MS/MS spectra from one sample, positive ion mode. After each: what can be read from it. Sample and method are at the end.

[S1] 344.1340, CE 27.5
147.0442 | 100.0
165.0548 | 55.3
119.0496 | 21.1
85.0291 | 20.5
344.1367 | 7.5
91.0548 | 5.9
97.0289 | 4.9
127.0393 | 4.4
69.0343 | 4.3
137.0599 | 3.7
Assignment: Ion C15H22NO8+, likely [M+NH4]+ of C15H18O8; structure open. Likely class: Organooxygen compounds. Confidence 0.97.
Possible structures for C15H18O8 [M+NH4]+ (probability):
O=C(O)C=Cc1ccc(OC2OC(CO)C(O)C(O)C2O)cc1: 30%
Coumaroyl Hexoside, O=C(C=Cc1ccc(O)cc1)OC1OC(CO)C(O)C(O)C1O: 8%
O=C(O)C=Cc1ccccc1OC1OC(CO)C(O)C(O)C1O: 5%
something else: 57%

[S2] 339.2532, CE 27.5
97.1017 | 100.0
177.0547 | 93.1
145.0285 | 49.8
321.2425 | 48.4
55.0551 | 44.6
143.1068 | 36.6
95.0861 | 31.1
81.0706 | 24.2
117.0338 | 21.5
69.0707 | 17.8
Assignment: Ion formula C20H35O4+; adduct and structure open. Confidence 0.99.

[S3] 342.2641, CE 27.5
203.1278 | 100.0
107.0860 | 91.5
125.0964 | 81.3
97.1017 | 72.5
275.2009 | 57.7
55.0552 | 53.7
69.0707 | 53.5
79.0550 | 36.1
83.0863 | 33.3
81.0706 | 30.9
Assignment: Ion formula C19H36NO4+; adduct and structure open. Confidence 0.98.

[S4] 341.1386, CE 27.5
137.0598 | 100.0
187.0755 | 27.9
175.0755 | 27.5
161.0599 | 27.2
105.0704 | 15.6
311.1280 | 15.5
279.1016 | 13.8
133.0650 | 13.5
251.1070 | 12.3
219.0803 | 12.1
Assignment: Fragment formulas: 187.0755 C12H11O2+, 137.0598 C8H9O2+. Ion formula C20H21O5+; adduct and structure open. Confidence 1.00.

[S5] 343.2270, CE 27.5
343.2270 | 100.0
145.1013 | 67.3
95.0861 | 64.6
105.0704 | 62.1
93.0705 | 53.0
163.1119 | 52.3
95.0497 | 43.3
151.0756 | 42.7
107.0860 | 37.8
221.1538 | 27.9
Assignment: Fragments: 145.1013 C11H13+, 95.0861 C7H11+. Ion formula C22H31O3+; adduct and structure open. Confidence 1.00.

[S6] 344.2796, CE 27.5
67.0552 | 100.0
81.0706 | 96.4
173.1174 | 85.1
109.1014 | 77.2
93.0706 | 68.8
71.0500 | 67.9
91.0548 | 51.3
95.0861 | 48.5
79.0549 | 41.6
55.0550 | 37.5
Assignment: Assigned ions: 173.1174 C9H17O3+, 81.0706 C6H9+, 67.0552 C5H7+. Ion formula C19H38NO4+; adduct and structure open. Confidence 1.00.

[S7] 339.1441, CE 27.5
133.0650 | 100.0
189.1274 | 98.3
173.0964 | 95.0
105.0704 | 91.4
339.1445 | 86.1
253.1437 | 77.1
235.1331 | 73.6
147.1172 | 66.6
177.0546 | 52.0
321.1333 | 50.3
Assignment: Tentative composition C17H23O7+. Confidence 0.66.

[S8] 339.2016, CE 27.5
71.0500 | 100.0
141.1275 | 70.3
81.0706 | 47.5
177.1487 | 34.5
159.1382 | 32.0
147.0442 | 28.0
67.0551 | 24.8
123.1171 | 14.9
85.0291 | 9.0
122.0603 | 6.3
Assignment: Ion C15H31O8+, likely [M+H]+ of C15H30O8; structure open. Likely class: Fatty Acyls. Confidence 0.98.

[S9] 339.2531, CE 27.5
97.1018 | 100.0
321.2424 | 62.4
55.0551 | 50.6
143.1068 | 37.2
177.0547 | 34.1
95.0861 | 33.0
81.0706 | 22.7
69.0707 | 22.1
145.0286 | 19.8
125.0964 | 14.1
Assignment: Ion formula C20H35O4+; adduct and structure open. Confidence 0.99.

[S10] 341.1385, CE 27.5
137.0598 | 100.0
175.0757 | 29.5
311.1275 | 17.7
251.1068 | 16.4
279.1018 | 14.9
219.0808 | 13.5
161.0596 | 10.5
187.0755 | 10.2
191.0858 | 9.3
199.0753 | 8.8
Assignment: Fragment formulas: 311.1275 C19H19O4+, 251.1068 C17H15O2+, 175.0757 C11H11O2+, 137.0598 C8H9O2+. Ion formula C20H21O5+; adduct and structure open. Confidence 1.00.

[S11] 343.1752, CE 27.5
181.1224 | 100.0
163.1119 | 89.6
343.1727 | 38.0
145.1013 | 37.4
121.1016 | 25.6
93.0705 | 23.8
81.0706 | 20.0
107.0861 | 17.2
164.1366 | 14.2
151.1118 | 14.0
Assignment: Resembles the [M+H]+ spectrum of 3,5,5-Trimethyl-4-[3-(beta-D-glucopyranosyloxy)butyl]-2-cyclohexene-1-one (CC1=CC(=O)CC(C)(C)C1CCC(C)OC1OC(CO)C(O)C(O)C1O, m/z 373.2221); the precursor differs by -C2H6. 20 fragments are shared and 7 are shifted. Ion C17H27O7+, neutral C17H26O7. The link is tentative.

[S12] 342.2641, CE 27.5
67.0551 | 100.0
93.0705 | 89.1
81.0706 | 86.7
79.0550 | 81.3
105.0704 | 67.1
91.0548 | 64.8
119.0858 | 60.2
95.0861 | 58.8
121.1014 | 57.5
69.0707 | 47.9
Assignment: Fragment formulas: 93.0705 C7H9+, 81.0706 C6H9+, 79.0550 C6H7+, 67.0551 C5H7+. Ion formula C19H36NO4+; adduct and structure open. Confidence 1.00.

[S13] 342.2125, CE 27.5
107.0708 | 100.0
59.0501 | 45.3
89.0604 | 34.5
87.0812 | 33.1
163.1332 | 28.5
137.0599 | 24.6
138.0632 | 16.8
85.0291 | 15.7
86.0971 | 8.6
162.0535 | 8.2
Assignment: Fragment formulas: 107.0708 C4H11O3+, 89.0604 C4H9O2+, 87.0812 C5H11O+, 59.0501 C3H7O+. Ion C14H32NO8+, likely [M+NH4]+ of C14H28O8; structure open. Confidence 0.97.

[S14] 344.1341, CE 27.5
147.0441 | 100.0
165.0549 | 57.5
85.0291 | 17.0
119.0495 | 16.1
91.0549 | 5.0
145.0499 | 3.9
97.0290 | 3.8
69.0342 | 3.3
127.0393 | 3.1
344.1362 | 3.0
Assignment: Ion C15H22NO8+, likely [M+NH4]+ of C15H18O8; structure open. Likely class: Organooxygen compounds. Confidence 1.00.
Possible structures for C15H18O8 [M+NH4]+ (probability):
O=C(O)C=Cc1ccc(OC2OC(CO)C(O)C(O)C2O)cc1: 30%
Coumaroyl Hexoside, O=C(C=Cc1ccc(O)cc1)OC1OC(CO)C(O)C(O)C1O: 8%
O=C(O)C=Cc1ccccc1OC1OC(CO)C(O)C(O)C1O: 5%
something else: 57%

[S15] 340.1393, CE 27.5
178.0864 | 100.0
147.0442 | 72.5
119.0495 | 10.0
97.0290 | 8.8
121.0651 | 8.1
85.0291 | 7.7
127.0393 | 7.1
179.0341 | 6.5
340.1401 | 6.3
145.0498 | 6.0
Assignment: Ion C16H22NO7+, likely [M+H]+ of C16H21NO7; structure open. Confidence 0.96.
Possible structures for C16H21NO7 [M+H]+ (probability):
CNC(=O)C=Cc1ccc(OC2OC(CO)C(O)C(O)C2O)cc1 (in silico): 21%
something else: 79%

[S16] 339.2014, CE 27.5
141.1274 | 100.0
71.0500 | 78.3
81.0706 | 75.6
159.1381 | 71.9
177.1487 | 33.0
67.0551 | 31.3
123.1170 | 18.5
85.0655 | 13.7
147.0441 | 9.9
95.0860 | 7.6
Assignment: Ion C15H31O8+, likely [M+H]+ of C15H30O8; structure open. Likely class: Fatty Acyls. Confidence 0.99.

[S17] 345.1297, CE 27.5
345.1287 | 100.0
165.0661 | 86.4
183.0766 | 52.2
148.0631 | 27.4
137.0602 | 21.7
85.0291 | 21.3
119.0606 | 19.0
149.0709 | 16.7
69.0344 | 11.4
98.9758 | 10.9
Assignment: Main product ions: 183.0766 C8H11N2O3+, 165.0661 C8H9N2O2+, 137.0602 C8H9O2+, 85.0291 C4H5O2+. Ion C14H21N2O8+, likely [M+H]+ of C14H20N2O8; structure open. Confidence 0.94.

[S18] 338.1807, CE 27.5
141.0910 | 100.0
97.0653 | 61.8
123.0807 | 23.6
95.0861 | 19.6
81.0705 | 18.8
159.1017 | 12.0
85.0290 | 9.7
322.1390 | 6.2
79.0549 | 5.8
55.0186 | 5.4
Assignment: Ion C14H28NO8+, likely [M+NH4]+ of C14H24O8; structure open. Confidence 0.99.

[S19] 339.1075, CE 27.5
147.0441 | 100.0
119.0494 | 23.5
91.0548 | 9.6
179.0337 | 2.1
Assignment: Ion formula C16H19O8+; adduct and structure open. Confidence 1.00.

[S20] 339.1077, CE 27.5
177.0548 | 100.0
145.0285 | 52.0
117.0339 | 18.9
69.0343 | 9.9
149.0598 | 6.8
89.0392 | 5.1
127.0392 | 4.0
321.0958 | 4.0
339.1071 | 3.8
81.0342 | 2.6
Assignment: Ion formula C16H19O8+; adduct and structure open. Confidence 1.00.

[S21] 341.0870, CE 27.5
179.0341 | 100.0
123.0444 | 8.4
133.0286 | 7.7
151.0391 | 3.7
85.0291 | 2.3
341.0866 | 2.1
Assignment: Neutral formula C15H16O9 ([M+H]+); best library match Esculin, SMILES C1(O)C(CO)OC(Oc2cc3ccc(=O)oc3cc2O)C(O)C1O. The spectrum does not separate it from Cichoriin (O=c1ccc2cc(O)c(OC3OC(CO)C(O)C(O)C3O)cc2o1).

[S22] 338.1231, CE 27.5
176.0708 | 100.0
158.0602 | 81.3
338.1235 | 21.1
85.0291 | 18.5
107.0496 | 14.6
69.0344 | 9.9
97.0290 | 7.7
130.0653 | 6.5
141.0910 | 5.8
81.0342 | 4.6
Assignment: Assigned ions: 176.0708 C10H10NO2+, 158.0602 C10H8NO+. Ion formula C16H20NO7+; adduct and structure open. Confidence 1.00.

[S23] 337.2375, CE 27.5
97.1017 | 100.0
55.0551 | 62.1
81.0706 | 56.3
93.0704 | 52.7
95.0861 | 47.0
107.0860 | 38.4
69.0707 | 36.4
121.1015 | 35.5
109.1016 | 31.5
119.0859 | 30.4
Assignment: Ion formula C20H33O4+; adduct and structure open. Confidence 1.00.

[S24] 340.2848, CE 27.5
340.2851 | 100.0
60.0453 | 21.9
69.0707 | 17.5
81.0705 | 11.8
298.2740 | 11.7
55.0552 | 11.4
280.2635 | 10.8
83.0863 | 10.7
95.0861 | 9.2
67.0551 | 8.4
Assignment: Main product ions: 298.2740 C18H36NO2+, 280.2635 C18H34NO+, 81.0705 C6H9+, 69.0707 C5H9+, 60.0453 C2H6NO+, 55.0552 C4H7+. Ion formula C20H38NO3+; adduct and structure open. Confidence 0.99.

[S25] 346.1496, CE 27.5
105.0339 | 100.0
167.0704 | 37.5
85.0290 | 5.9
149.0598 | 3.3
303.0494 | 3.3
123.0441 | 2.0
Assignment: Ion C15H24NO8+, likely [M+NH4]+ of C15H20O8; structure open. Confidence 0.99.
Possible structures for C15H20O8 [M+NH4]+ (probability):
O=C(OCCOC1OC(CO)C(O)C(O)C1O)c1ccccc1 (in silico): 16%
something else: 84%

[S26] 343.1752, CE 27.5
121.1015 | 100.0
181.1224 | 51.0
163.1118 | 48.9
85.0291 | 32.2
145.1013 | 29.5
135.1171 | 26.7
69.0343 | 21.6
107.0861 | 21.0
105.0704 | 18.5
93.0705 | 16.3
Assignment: Ion C17H27O7+, likely [M+H]+ of C17H26O7; structure open. Confidence 0.74.
Possible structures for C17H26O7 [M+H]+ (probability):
Jasmolone glucoside, CCC=CCC1=C(C)C(OC2OC(CO)C(O)C(O)C2O)CC1=O: 13%
something else: 87%

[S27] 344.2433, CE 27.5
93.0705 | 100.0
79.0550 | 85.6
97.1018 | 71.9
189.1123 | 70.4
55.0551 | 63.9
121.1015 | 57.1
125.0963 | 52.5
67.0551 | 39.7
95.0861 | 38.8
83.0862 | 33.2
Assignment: Fragment formulas: 189.1123 C9H17O4+, 121.1015 C9H13+, 97.1018 C7H13+, 93.0705 C7H9+, 79.0550 C6H7+, 55.0551 C4H7+. Ion C18H34NO5+, likely [M+NH4]+ of C18H30O5; structure open. Confidence 0.92.

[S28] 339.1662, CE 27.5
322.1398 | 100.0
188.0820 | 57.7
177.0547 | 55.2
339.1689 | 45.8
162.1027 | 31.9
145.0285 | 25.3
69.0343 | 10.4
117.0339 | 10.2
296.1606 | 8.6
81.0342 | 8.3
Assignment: Tentative composition C15H23N4O5+. Confidence 0.83.

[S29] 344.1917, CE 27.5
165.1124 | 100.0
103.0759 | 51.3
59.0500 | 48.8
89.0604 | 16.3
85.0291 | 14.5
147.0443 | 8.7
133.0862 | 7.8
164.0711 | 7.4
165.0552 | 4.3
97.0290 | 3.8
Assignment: Ion C13H30NO9+, likely [M+NH4]+ of C13H26O9; structure open. Likely class: Organooxygen compounds. Confidence 0.99.
Possible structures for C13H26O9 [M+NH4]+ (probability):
COCCOCCOCCOC1OC(CO)C(O)C(O)C1O (in silico): 16%
something else: 84%

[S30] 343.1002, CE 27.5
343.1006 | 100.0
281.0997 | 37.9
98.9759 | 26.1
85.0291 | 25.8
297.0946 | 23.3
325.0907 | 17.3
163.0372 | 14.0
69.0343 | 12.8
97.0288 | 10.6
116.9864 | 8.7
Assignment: Main product ions: 281.0997 C12H18NaO6+, 85.0291 C4H5O2+. Ion formula C13H20NaO9+; adduct and structure open. Confidence 0.93.

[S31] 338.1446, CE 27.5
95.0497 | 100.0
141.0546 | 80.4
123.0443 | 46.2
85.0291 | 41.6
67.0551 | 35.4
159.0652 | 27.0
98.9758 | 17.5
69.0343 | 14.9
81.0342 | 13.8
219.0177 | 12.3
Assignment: Ion C13H24NO9+, likely [M+NH4]+ of C13H20O9; structure open. Confidence 0.94.

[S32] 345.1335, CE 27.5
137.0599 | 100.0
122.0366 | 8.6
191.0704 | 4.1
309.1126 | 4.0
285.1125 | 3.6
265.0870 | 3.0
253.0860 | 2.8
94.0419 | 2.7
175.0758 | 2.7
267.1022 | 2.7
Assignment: Main product ions: 309.1126 C19H17O4+, 191.0704 C11H11O3+, 137.0599 C8H9O2+. Ion C19H21O6+, likely [M+H]+ of C19H20O6; structure open. Confidence 0.72.

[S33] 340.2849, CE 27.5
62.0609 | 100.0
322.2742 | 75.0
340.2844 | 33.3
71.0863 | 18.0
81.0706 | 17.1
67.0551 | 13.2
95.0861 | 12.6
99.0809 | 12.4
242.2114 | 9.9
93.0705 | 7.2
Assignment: Ion formula C20H38NO3+; adduct and structure open. Confidence 1.00.

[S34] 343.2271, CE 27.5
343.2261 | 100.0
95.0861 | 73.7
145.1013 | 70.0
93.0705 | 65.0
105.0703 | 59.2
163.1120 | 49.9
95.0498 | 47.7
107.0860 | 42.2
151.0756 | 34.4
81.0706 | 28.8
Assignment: Peaks explained: 163.1120 C11H15O+, 145.1013 C11H13+, 105.0703 C8H9+, 95.0861 C7H11+, 95.0498 C6H7O+, 93.0705 C7H9+. Ion formula C22H31O3+; adduct and structure open. Confidence 1.00.

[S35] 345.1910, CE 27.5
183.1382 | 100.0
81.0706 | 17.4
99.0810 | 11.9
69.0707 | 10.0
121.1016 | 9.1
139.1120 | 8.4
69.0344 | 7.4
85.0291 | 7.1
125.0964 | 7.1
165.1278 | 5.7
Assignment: Level 3: related to the [M+H]+ ion of Megastigm-5-en-4-one 9-glucoside, CC1=C(CCC(C)OC2OC(CO)C(O)C(O)C2O)C(C)(C)CCC1=O, with -C2H4 (-28.0313 Da). (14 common, 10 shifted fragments) Formula C17H28O7, [M+H]+. The formula is firmer than the structure.

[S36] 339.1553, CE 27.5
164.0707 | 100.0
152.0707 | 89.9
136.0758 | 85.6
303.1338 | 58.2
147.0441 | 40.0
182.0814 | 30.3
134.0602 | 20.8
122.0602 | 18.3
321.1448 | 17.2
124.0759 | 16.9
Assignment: Ion formula C16H23N2O6+; adduct and structure open. Confidence 0.93.

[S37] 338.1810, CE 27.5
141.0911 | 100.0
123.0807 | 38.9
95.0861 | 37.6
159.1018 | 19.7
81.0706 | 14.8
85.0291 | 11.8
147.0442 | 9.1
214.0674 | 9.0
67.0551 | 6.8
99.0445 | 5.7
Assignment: Level 3: related to the [M+NH4]+ ion of [(2S,3R,4S,5S,6R)-3,4,5-trihydroxy-6-(hydroxymethyl)oxan-2-yl] (2E,6E)-8-hydroxy-2,6-dimethylocta-2,6-dienoate, CC(=CCO)CCC=C(C)C(=O)OC1OC(CO)C(O)C(O)C1O, with -C2H2 (-26.0157 Da). 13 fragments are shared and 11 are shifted. That gives C14H24O8 ([M+NH4]+). Treat the relationship as a lead only.

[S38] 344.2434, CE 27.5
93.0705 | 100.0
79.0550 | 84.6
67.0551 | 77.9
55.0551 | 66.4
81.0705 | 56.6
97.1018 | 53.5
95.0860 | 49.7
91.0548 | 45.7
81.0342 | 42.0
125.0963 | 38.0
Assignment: Ion C18H34NO5+, likely [M+NH4]+ of C18H30O5; structure open. Confidence 0.94.

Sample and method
Source given for the study: Salix chienii
Acquired on: Q Exactive
Data set: Reference metabolome of Salix chienii, several tissues, redundant spectra removed
